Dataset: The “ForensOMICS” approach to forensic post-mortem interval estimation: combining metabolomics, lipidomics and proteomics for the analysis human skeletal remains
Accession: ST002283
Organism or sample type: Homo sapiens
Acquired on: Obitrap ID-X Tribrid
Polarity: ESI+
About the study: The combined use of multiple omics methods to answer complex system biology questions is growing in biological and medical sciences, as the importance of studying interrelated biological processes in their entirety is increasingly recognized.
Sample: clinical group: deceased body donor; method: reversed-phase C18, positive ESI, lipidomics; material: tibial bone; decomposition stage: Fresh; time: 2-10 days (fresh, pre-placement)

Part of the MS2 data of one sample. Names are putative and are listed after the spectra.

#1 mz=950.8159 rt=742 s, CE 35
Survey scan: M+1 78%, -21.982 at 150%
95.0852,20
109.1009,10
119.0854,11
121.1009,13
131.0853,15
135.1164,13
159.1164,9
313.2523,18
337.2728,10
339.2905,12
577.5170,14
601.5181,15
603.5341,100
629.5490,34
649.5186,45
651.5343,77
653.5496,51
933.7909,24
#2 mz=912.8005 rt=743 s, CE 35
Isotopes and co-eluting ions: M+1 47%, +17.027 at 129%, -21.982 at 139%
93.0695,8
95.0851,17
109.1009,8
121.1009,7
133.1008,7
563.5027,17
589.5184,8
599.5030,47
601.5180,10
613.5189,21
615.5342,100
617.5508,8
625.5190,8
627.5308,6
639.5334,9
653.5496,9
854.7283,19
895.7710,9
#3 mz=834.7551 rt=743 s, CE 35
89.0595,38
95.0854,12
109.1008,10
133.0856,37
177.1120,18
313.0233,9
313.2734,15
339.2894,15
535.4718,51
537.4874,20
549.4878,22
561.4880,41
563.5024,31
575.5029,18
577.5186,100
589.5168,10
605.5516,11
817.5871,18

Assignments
1 (950.8159): Ion C61H108NO6+, likely [M+NH4]+ of C61H104O6; structure open. Likely class: Glycerolipids.
Fragment ions: 95.0852 C7H11+; 109.1009 C8H13+; 119.0854 C9H11+; 121.1009 C9H13+; 131.0853 C10H11+; 135.1164 C10H15+; 159.1164 C12H15+; 313.2523 C22H33O+; 337.2728 C21H37O3+; 339.2905 C24H37N+•; 577.5170 C37H69O4+; 601.5181 C39H69O4+; 603.5341 C39H71O4+; 629.5490 C41H73O4+; 649.5186 C43H69O4+; 651.5343 C43H71O4+; 653.5496 C43H73O4+; 933.7909 C61H105O6+
2 (912.8005): Ion C58H106NO6+, likely [M+NH4]+ of C58H102O6; structure open. Likely class: Glycerolipids.
Fragment ions: 93.0695 C7H9+; 95.0851 C7H11+; 109.1009 C8H13+; 121.1009 C9H13+; 133.1008 C10H13+; 563.5027 C36H67O4+; 589.5184 C38H69O4+; 599.5030 C39H67O4+; 601.5180 C39H69O4+; 613.5189 C40H69O4+; 615.5342 C40H71O4+; 617.5508 C40H73O4+; 625.5190 C41H69O4+; 627.5308 C41H71O4+; 639.5334 C42H71O4+; 653.5496 C43H73O4+; 895.7710 C58H103O6+
3 (834.7551): Ion C52H100NO6+, likely [M+NH4]+ of C52H96O6; structure open. Likely class: Glycerolipids.
Fragment ions: 95.0854 C7H11+; 109.1008 C8H13+; 313.2734 C19H37O3+; 339.2894 C21H39O3+; 535.4718 C34H63O4+; 537.4874 C34H65O4+; 549.4878 C35H65O4+; 561.4880 C36H65O4+; 563.5024 C36H67O4+; 575.5029 C37H67O4+; 577.5186 C37H69O4+; 589.5168 C38H69O4+
